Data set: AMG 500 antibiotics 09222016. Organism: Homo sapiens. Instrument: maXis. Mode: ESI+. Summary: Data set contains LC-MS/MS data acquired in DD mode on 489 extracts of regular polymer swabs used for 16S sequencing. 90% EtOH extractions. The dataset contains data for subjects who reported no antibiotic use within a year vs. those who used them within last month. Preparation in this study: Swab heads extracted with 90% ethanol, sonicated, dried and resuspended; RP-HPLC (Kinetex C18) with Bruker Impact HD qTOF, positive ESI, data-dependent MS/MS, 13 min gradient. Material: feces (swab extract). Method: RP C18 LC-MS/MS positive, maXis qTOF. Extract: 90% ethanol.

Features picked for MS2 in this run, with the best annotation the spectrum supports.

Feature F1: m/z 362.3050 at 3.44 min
strong (>30%): 362.3035 [C23H40NO2+ precursor] 91.0540 [C7H7+]
medium (5-30%): 271.2439 270.2419 [C16H32NO2+ loss of C7H8]
weak (<5%): 360.2832 343.2586 321.2730 318.1638 316.1836 303.2244 299.1252 272.1779 255.2373 226.0608 208.0953 205.0658 195.0993 194.0172 162.0919 150.0985 149.0962 [C10H13O+] 136.1109 [C9H14N+] 132.9579 125.1373 111.1203 109.0995 92.0561 79.0542 [C6H7+]
ID: Composition C23H40NO2+; not identified further.

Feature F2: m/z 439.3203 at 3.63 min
strong (>30%): 421.3091 [C29H41O2+ loss of H2O] 409.3061 221.1907 219.1375 [C14H19O2+] 207.1736 [C14H23O+] 203.1789 [C15H23+] 201.1627 [C15H21+] 189.1636 [C14H21+] 187.1492 175.1482 [C13H19+] 173.1316 [C13H17+] 171.1193 159.1182 147.1177 145.1007 [C11H13+] 133.1017 131.0842 [C10H11+] 121.1001 [C9H13+] 119.0836 81.0695 [C6H9+]
medium (5-30%): 437.1882 393.3114 177.1618 160.1214 143.0876 135.0806 [C9H11O+] 97.1048 95.0842 [C7H11+]
ID: Composition C29H43O3+; not identified further.

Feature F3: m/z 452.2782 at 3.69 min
strong (>30%): 311.2584
medium (5-30%): 450.3286 312.2590 282.2779 [C18H36NO+] 229.0433 155.0098 [C3H8O5P+] 81.0692 [C6H9+]
weak (<5%): 449.3241 357.2752 309.2558 283.2739 280.2612 [C18H34NO+] 216.0657 205.1180 177.0927 175.1099 173.0188 149.1343 147.0462 137.0594 136.0522 135.1188 133.0834 119.0834 111.1160 [C8H15+] 98.9845 97.0993 83.0841
ID: LPE 16:1, C21H42NO7P, [M+H]+; lysophosphatidylethanolamine by its class-specific fragments.

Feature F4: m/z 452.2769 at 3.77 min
strong (>30%): 311.2575 [C19H35O3+]
medium (5-30%): 452.2764 [C21H43NO7P+ precursor] 434.2691 312.2634 280.2649 216.0624 [C5H15NO6P+] 155.0106 [C3H8O5P+] 98.9847 [H4O4P+]
weak (<5%): 391.2212 313.2676 282.2741 281.2651 237.2160 198.0542 193.1055 173.0202 142.0267 139.1125 135.1143 121.1014 117.0897 109.1009 109.0643 99.0799 95.0882 85.1046 83.0845 81.0702
ID: [M+H]+ of LPE 16:1, C21H42NO7P (rule-based lipid annotation).

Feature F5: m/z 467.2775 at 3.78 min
strong (>30%): 313.2732 [C19H37O3+] 155.0095 [C3H8O5P+]
medium (5-30%): 465.3569 464.3517 449.2630 [C22H42O7P+ loss of H2O] 393.2384 [C19H38O6P+ loss of C3H6O2] 314.2775 239.2362 [C16H31O+] 229.0482 151.0749 [C9H11O2+] 98.9845 [H4O4P+] 85.1013 [C6H13+]
weak (<5%): 450.2663 430.3426 409.2445 394.2340 349.2726 348.2689 191.1044 156.0113 123.1149 120.8398 109.0997 97.1028 95.0837 89.0609 83.0863 81.0689
ID: Composition C22H44O8P+; not identified further.
